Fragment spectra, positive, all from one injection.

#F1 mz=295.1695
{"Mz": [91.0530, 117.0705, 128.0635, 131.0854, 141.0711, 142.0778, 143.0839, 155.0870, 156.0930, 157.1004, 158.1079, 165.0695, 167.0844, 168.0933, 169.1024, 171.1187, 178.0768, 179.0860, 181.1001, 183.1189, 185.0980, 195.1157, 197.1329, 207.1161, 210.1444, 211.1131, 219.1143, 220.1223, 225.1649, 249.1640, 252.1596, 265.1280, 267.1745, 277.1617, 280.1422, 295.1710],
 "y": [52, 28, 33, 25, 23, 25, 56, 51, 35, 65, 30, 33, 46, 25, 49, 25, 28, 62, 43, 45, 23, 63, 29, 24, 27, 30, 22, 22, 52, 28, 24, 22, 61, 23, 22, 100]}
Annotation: Ion formula C20H23O2+; adduct and structure open. RT = 185 s

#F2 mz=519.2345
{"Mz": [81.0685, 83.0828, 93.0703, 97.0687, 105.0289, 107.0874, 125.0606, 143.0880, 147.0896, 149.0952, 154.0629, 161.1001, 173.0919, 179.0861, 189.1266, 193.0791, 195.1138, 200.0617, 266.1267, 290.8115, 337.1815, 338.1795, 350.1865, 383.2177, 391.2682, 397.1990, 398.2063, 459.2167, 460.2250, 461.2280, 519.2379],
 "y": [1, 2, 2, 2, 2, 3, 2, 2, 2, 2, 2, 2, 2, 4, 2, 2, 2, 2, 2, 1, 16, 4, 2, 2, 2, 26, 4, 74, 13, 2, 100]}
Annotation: C29H36NaO7+; most likely C29H36O7 as [M+Na]+. No structure assigned. RT = 236 s.
Candidates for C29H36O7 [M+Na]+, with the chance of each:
- CC(=O)OC1C2C(OC(=O)c3ccccc3)C(C)CC2(O)C(=O)C2(C)C3CC(C)(C)C(=O)C3CC12C: 0.06
- CC(=O)OC12CC(C)C(OC(=O)c3ccccc3)C1C=C(C)C(O)CC(=O)C(C)(C)C=CC(C)C2=O: 0.04
- none of these: 0.90

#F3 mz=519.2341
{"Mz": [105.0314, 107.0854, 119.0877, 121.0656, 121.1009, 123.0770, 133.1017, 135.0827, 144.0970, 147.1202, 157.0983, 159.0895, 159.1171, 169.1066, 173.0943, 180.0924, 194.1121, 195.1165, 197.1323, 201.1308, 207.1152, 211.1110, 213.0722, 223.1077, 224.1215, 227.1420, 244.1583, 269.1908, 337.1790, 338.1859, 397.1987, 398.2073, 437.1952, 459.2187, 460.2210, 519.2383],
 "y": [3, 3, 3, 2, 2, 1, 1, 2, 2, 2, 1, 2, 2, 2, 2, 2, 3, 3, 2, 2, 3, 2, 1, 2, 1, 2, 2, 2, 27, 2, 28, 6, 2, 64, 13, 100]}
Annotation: C29H36NaO7+; most likely C29H36O7 as [M+Na]+. No structure assigned. Class: Prenol lipids. RT = 237 s.
Candidates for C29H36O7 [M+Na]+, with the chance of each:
- CC(=O)OC1C2C(OC(=O)c3ccccc3)C(C)CC2(O)C(=O)C2(C)C3CC(C)(C)C(=O)C3CC12C: 0.06
- CC(=O)OC12CC(C)C(OC(=O)c3ccccc3)C1C=C(C)C(O)CC(=O)C(C)(C)C=CC(C)C2=O: 0.04
- none of these: 0.90

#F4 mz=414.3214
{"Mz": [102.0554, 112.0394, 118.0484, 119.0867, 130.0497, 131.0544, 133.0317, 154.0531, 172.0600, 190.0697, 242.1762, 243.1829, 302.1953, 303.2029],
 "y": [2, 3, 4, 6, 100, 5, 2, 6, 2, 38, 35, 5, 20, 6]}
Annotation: C23H44NO5+; most likely C23H43NO5 as [M+H]+. No structure assigned. RT = 292 s

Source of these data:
MS platform: Maxis II HD Bruker q-TOF
Preparation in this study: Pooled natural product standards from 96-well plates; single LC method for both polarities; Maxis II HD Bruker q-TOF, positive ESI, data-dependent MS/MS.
Run type: standard
Dataset: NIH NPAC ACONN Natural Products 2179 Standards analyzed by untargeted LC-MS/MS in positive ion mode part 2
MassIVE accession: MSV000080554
